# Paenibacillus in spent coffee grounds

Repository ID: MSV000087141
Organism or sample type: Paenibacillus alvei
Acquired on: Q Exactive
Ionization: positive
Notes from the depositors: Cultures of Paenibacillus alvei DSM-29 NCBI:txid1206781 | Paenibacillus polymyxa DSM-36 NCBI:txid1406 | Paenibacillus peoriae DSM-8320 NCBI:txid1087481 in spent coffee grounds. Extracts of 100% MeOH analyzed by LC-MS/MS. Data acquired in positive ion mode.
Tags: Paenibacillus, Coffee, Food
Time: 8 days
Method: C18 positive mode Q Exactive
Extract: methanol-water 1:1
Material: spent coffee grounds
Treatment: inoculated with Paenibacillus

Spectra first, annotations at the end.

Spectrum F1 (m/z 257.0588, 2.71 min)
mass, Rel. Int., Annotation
96.0444, 6.1, C5H6NO+
133.9168, 1.6, 
160.0429, 1.6, 
165.0480, 22.1, C8H9N2S+ loss of C2H4O4
167.0813, 2.3, 
183.0585, 70.9, C8H11N2OS+ loss of C2H2O3
194.9732, 1.7, 
201.0688, 12.3, C8H13N2O2S+ loss of C2O2
211.0534, 100.0, C9H11N2O2S+ loss of CH2O2
215.9146, 1.6, 
229.0637, 2.9, 
230.8707, 1.8, 
239.2206, 2.1, 
257.0588, 28.2, C10H13N2O4S+ precursor
Spectrum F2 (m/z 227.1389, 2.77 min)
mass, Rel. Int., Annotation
68.0498, 6.7, C4H6N+
70.0654, 2.3, 
72.0448, 0.8, 
86.0601, 23.1, C4H8NO+
86.0965, 59.4, C5H12N+
113.0709, 0.8, 
114.0549, 11.0, C5H8NO2+
114.0913, 2.9, C6H12NO+
124.1120, 0.6, 
136.1118, 2.8, C9H14N+ loss of C2H5NO3
143.0818, 0.6, 
153.1386, 6.0, C9H17N2+ loss of C2H2O3
181.1334, 7.6, C10H17N2O+ loss of CH2O2
182.1177, 0.9, 
199.1438, 5.8, C10H19N2O2+ loss of CO
208.9440, 0.9, 
209.1292, 2.0, 
210.1120, 0.6, 
227.1389, 100.0, C11H19N2O3+ precursor
Spectrum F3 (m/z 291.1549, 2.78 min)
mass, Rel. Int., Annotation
86.0964, 51.0, C5H12N+
88.0393, 4.3, C3H6NO2+
90.0549, 4.1, C3H8NO2+
106.0497, 1.1, 
118.0499, 3.5, 
174.1124, 100.0, C8H16NO3+
202.1072, 13.6, C9H16NO4+ loss of C3H7NO2
Spectrum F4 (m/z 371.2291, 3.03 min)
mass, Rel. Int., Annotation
70.0654, 88.5, C4H8N+
72.0809, 10.7, C4H10N+
98.8819, 1.8, 
101.8624, 2.0, 
129.1028, 2.4, 
148.8586, 2.0, 
157.0970, 4.9, C7H13N2O2+
169.1334, 100.0, C9H17N2O+
175.1077, 3.3, 
197.1283, 40.2, C10H17N2O2+
254.1493, 7.3, C12H20N3O3+
274.1747, 2.9, 
371.2289, 16.9, C17H31N4O5+ precursor
Spectrum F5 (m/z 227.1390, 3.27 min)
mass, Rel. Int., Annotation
68.0498, 18.8, C4H6N+
70.0654, 7.7, C4H8N+
86.0601, 41.0, C4H8NO+
86.0965, 74.9, C5H12N+
114.0548, 6.3, C5H8NO2+
114.0913, 2.1, 
124.1118, 1.8, 
136.1118, 1.9, 
153.1385, 19.4, C9H17N2+ loss of C2H2O3
181.1334, 26.6, C10H17N2O+ loss of CH2O2
182.1177, 1.3, 
199.1440, 8.3, C10H19N2O2+ loss of CO
209.1285, 7.0, C11H17N2O2+ loss of H2O
227.1389, 100.0, C11H19N2O3+ precursor
Spectrum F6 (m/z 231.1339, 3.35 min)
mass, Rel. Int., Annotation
72.0446, 4.0, 
86.0965, 100.0, C5H12N+
100.0392, 12.1, C4H6NO2+
132.1019, 48.1, C6H14NO2+ loss of C4H5NO2
143.1178, 6.0, C7H15N2O+ loss of C3H4O3
189.1228, 3.2, 
Spectrum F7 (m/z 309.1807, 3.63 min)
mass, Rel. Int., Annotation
70.0656, 1.3, 
72.0810, 13.5, C4H10N+
107.0491, 100.0, C7H7O+
114.0914, 21.5, C6H12NO+
133.0651, 2.5, 
142.0864, 3.2, 
151.0756, 3.4, 
168.1018, 72.7, C9H14NO2+
291.1698, 8.5, C16H23N2O3+ loss of H2O
Spectrum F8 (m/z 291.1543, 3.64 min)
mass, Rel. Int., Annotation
86.0965, 50.4, C5H12N+
88.0393, 4.1, C3H6NO2+
90.0549, 4.5, C3H8NO2+
106.0501, 1.4, 
114.0912, 1.3, 
118.0502, 2.4, 
132.0116, 1.5, 
174.1124, 100.0, C8H16NO3+
202.1071, 17.2, C9H16NO4+ loss of C3H7NO2
Spectrum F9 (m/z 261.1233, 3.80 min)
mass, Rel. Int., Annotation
68.0497, 10.1, C4H6N+
70.0653, 1.7, C4H8N+
86.0601, 34.4, C4H8NO+
114.0548, 11.8, C5H8NO2+
120.0807, 100.0, C8H10N+
131.0490, 1.5, C9H7O+
160.1121, 1.0, C11H14N+
170.0688, 3.8, 
170.0961, 3.8, C12H12N+ loss of C2H5NO3
187.1230, 5.3, C12H15N2+ loss of C2H2O3
194.9404, 1.1, 
215.1182, 8.9, C13H15N2O+ loss of CH2O2
233.1286, 8.0, 
243.1130, 1.3, 
261.1233, 77.4, C14H17N2O3+ precursor
Spectrum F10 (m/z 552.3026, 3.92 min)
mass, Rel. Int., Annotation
70.0655, 2.1, 
75.9822, 1.2, 
84.0808, 34.9, C5H10N+
101.1072, 2.2, 
126.0914, 2.5, 
129.1021, 100.0, C6H13N2O+
136.0757, 13.4, C8H10NO+
171.1125, 3.6, 
173.1285, 2.7, 
178.0861, 6.2, C10H12NO2+
194.0425, 1.4, 
198.1231, 1.8, 
334.1765, 2.4, 
347.2298, 3.3, 
421.2082, 2.4, 
484.3011, 1.8, 
552.3036, 1.7, C26H42N5O8+ precursor
Spectrum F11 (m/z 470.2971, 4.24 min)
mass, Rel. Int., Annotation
55.0547, 1.7, 
70.0654, 81.4, C4H8N+
72.0810, 47.5, C4H10N+
98.0598, 4.3, C5H8NO+
118.0862, 2.4, 
126.0548, 2.0, 
129.1021, 2.0, 
157.0970, 5.2, C7H13N2O2+
169.1334, 100.0, C9H17N2O+
175.1073, 6.3, C7H15N2O3+
197.1283, 73.3, C10H17N2O2+
227.1387, 1.3, 
229.1561, 1.2, 
254.1501, 4.9, C12H20N3O3+
272.1598, 1.7, 
274.1762, 4.1, C12H24N3O4+
278.1868, 1.8, 
284.1608, 1.8, 
296.1964, 8.5, C15H26N3O3+
325.2241, 2.9, 
353.2177, 6.8, C17H29N4O4+
371.2290, 23.4, C17H31N4O5+ loss of C5H9NO
470.2976, 20.5, C22H40N5O6+ precursor
Spectrum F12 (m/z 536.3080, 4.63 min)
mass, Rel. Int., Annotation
60.9997, 1.2, 
84.0808, 34.7, C5H10N+
86.0962, 1.8, 
101.1071, 3.1, 
120.0805, 19.8, C8H10N+
126.0914, 10.3, C7H12NO+
129.1021, 100.0, C6H13N2O+
132.1014, 1.6, 
162.0907, 3.1, 
165.1006, 1.4, 
171.1127, 3.9, 
234.1449, 1.9, 
318.1811, 4.9, C17H24N3O3+
347.2270, 3.0, 
387.2029, 2.3, 
405.2137, 2.5, 
515.8345, 1.4, 
536.3068, 2.7, C26H42N5O7+ precursor
Spectrum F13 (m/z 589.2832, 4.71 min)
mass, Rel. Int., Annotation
61.0359, 2.8, 
66.9273, 2.2, 
70.0289, 4.5, C3H4NO+
70.0653, 3.1, 
86.0965, 100.0, C5H12N+
127.0502, 11.4, C5H7N2O2+
132.1020, 18.0, C6H14NO2+
143.1178, 10.6, C7H15N2O+
145.0604, 15.1, C5H9N2O3+
173.0558, 13.6, C6H9N2O4+
189.1233, 4.1, C8H17N2O3+
191.0673, 2.8, 
240.1343, 22.2, C11H18N3O3+
258.1446, 8.4, C11H20N3O4+
286.1393, 8.3, C12H20N3O5+
304.1508, 20.4, C12H22N3O6+
320.3422, 2.9, 
Spectrum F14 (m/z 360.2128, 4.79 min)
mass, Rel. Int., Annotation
60.0448, 41.9, C2H6NO+
72.0810, 18.7, C4H10N+
86.0964, 42.7, C5H12N+
87.0558, 1.8, 
118.0861, 42.8, C5H12NO2+
124.0475, 1.6, 
128.1069, 88.6, C7H14NO+
156.1020, 16.4, C8H14NO2+
159.1127, 58.9, C7H15N2O2+
170.0600, 23.9, C11H8NO+
187.1078, 7.2, C8H15N2O3+
205.1181, 100.0, C8H17N2O4+
225.1230, 2.1, 
243.1339, 4.5, C11H19N2O4+
296.1976, 6.6, C15H26N3O3+ loss of CH2O2 + H2O
342.2031, 8.6, C16H28N3O5+ loss of H2O
Spectrum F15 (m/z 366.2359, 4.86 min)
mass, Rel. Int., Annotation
140.0678, 10.8, C5H11NNaO2+
154.0834, 4.9, C6H13NNaO2+
164.0682, 4.7, C7H11NNaO2+
267.1676, 56.6, C12H24N2NaO3+ loss of C5H9NO
366.2363, 100.0, C17H33N3NaO4+ precursor
Spectrum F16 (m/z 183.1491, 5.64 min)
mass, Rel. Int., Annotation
55.0547, 1.9, 
57.0703, 16.3, C4H9+
72.0810, 100.0, C4H10N+
72.9373, 1.7, 
74.0965, 1.4, 
83.0492, 2.6, 
84.0808, 1.1, 
100.0756, 29.3, C5H10NO+ loss of C5H9N
113.9636, 10.3, 
118.9673, 1.5, 
131.9742, 2.2, 
141.9590, 2.4, 
141.9831, 1.1, 
156.1383, 9.5, C9H18NO+ loss of HCN
159.9693, 1.3, 
183.1490, 1.6, C10H19N2O+ precursor
Spectrum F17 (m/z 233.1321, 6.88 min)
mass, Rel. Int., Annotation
51.0068, 1.2, 
55.0696, 1.0, 
91.0541, 42.3, C7H7+
97.0355, 1.2, 
105.0697, 21.1, C8H9+
117.0697, 16.6, C9H9+
129.0701, 2.7, C10H9+
141.0700, 1.6, 
151.0322, 3.2, 
155.0849, 8.3, C12H11+ loss of C6H6
178.0771, 2.9, 
179.0839, 1.9, 
180.0467, 1.4, 
191.0851, 15.1, C15H11+ loss of C3H6
204.0926, 4.3, C16H12+•
205.1009, 9.7, C16H13+ loss of C2H4
218.1091, 11.5, C17H14+•
233.1322, 100.0, C18H17+ precursor
Spectrum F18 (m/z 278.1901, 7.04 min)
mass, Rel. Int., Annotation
55.9348, 0.6, 
58.0656, 2.3, C3H8N+ dimethyliminium
84.0808, 6.8, C5H10N+
91.0542, 27.8, C7H7+ benzyl/tropylium
105.0698, 21.4, C8H9+
117.0697, 20.0, C9H9+
129.0696, 2.3, C10H9+
141.0700, 0.9, C11H9+
155.0854, 5.9, C12H11+
178.0772, 2.2, 
179.0855, 2.4, C14H11+ loss of C6H13N
183.9121, 1.3, 
191.0853, 11.8, C15H11+ loss of C5H13N
192.0933, 0.5, 
193.1012, 1.1, C15H13+ loss of C5H11N
195.9117, 0.7, 
201.9220, 0.7, 
203.0856, 0.6, 
204.0932, 1.2, 
205.1011, 4.5, C16H13+ loss of C4H11N
207.1165, 0.6, C16H15+ loss of C4H9N
213.9225, 7.4, 
218.1088, 4.7, C17H14+•
231.9326, 1.0, 
233.1323, 33.2, C18H17+ loss of C2H7N
236.9386, 1.6, 
278.1902, 100.0, C20H24N+ precursor

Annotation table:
F1 (257.0588): The ion is C10H13N2O4S+.
F2 (227.1389): Likely formula C11H18N2O3 ([M+H]+, ion C11H19N2O3+). Class: Carboxylic acids and derivatives. Estimated probability 0.97.
Structure candidates for C11H18N2O3 [M+H]+, most likely first: CC(C)CC1NC(=O)C2C(O)CCN2C1=O (27%) | cyclo(L-Leu-L-4-Hyp), CC(C)CC1NC(=O)C2CC(O)CN2C1=O (12%) | cyclo(2-Hydroxy-Pro-Leu), CC(C)CC1NC(=O)C2(O)CCCN2C1=O (9%) | CCC(C)C1NC(=O)C2C(O)CCN2C1=O (6%) | CC(C)CC1N=C(O)C2CCC(O)N2C1=O (6%) | none of these (40%)
F3 (291.1549): Likely formula C12H22N2O6 ([M+H]+, ion C12H23N2O6+). Estimated probability 0.99.
Structure candidates for C12H22N2O6 [M+H]+, most likely first: CC(C)CC(NC(=O)C(O)CO)C(=O)NC(C)C(=O)O (in silico) (18%) | none of these (82%)
F4 (371.2291): Likely formula C17H30N4O5 ([M+H]+, ion C17H31N4O5+). Class: Polypeptides. Estimated probability 0.96.
Structure candidates for C17H30N4O5 [M+H]+, most likely first: CC(C)C(NC(=O)C1CCCN1)C(=O)NC(C(=O)NCC(=O)O)C(C)C (in silico) (22%) | none of these (78%)
F5 (227.1390): Likely formula C11H18N2O3 ([M+H]+, ion C11H19N2O3+).
Structure candidates for C11H18N2O3 [M+H]+, most likely first: CC(C)CC1NC(=O)C2C(O)CCN2C1=O (27%) | cyclo(L-Leu-L-4-Hyp), CC(C)CC1NC(=O)C2CC(O)CN2C1=O (12%) | cyclo(2-Hydroxy-Pro-Leu), CC(C)CC1NC(=O)C2(O)CCCN2C1=O (9%) | CCC(C)C1NC(=O)C2C(O)CCN2C1=O (6%) | CC(C)CC1N=C(O)C2CCC(O)N2C1=O (6%) | none of these (40%)
F6 (231.1339): Likely formula C10H18N2O4 ([M+H]+, ion C10H19N2O4+). Class: Carboxylic acids and derivatives. Estimated probability 0.99.
Structure candidates for C10H18N2O4 [M+H]+, most likely first: 2-[(2-acetamidoacetyl)amino]-4-methylpentanoic acid, CC(=O)NCC(=O)NC(CC(C)C)C(=O)O (19%) | none of these (81%)
F7 (309.1807): Likely formula C16H24N2O4 ([M+H]+, ion C16H25N2O4+).
Structure candidates for C16H24N2O4 [M+H]+, most likely first: CC(=O)NC(C(=O)NC(CO)Cc1ccc(O)cc1)C(C)C (in silico) (19%) | none of these (81%)
F8 (291.1543): Likely formula C12H22N2O6 ([M+H]+, ion C12H23N2O6+).
Structure candidates for C12H22N2O6 [M+H]+, most likely first: CC(C)CC(NC(=O)C(O)CO)C(=O)NC(C)C(=O)O (in silico) (18%) | none of these (82%)
F9 (261.1233): [M+H]+ of C14H16N2O3. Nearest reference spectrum cyclo(-L-Phe-D-6-Hyp), O=C1C(Cc2ccccc2)NC(=O)C2(O)CCCN12; the fit is partial, so an isomer is as likely. Alternative with the same formula: cyclo(Phe-4-Hyp) (O=C1NC(Cc2ccccc2)C(=O)N2CC(O)CC12).
F10 (552.3026): Likely formula C26H41N5O8 ([M+H]+, ion C26H42N5O8+).
Structure candidates for C26H41N5O8 [M+H]+, most likely first: CCC(C)C(NC(=O)C(Cc1ccc(O)cc1)NC(=O)C(CCCCN)NC(=O)C(N)CCC(=O)O)C(=O)O (in silico) (6%) | CC(C)CC(NC(=O)C(Cc1ccc(O)cc1)NC(=O)C(CCCCN)NC(=O)C(N)CCC(=O)O)C(=O)O (in silico) (5%) | none of these (89%)
F11 (470.2971): Likely formula C22H39N5O6 ([M+H]+, ion C22H40N5O6+). Estimated probability 0.99.
Structure candidates for C22H39N5O6 [M+H]+, most likely first: CC(C)C(N)C(=O)N1CCCC1C(=O)NC(C(=O)NCC(=O)NC(C(=O)O)C(C)C)C(C)C (in silico) (21%) | none of these (79%)
F12 (536.3080): Likely formula C26H41N5O7 ([M+H]+, ion C26H42N5O7+). Estimated probability 0.95.
Structure candidates for C26H41N5O7 [M+H]+, most likely first: CC(C)CC(NC(=O)C(CCC(=O)O)NC(=O)C(CCCCN)NC(=O)C(N)Cc1ccccc1)C(=O)O (in silico) (7%) | CCC(C)C(NC(=O)C(CCC(=O)O)NC(=O)C(CCCCN)NC(=O)C(N)Cc1ccccc1)C(=O)O (in silico) (3%) | none of these (90%)
F13 (589.2832): The ion is C24H41N6O11+. Estimated probability 1.00.
F14 (360.2128): Likely formula C16H29N3O6 ([M+H]+, ion C16H30N3O6+).
F15 (366.2359): Likely formula C17H33N3O4 ([M+Na]+, ion C17H33N3NaO4+).
F16 (183.1491): The ion is C10H19N2O+. Estimated probability 1.00.
F17 (233.1321): The ion is C18H17+. Estimated probability 1.00.
F18 (278.1901): [M+H]+, C20H23N, CN(C)CCC=C1c2ccccc2CCc2ccccc21, Amitriptyline [level 2]
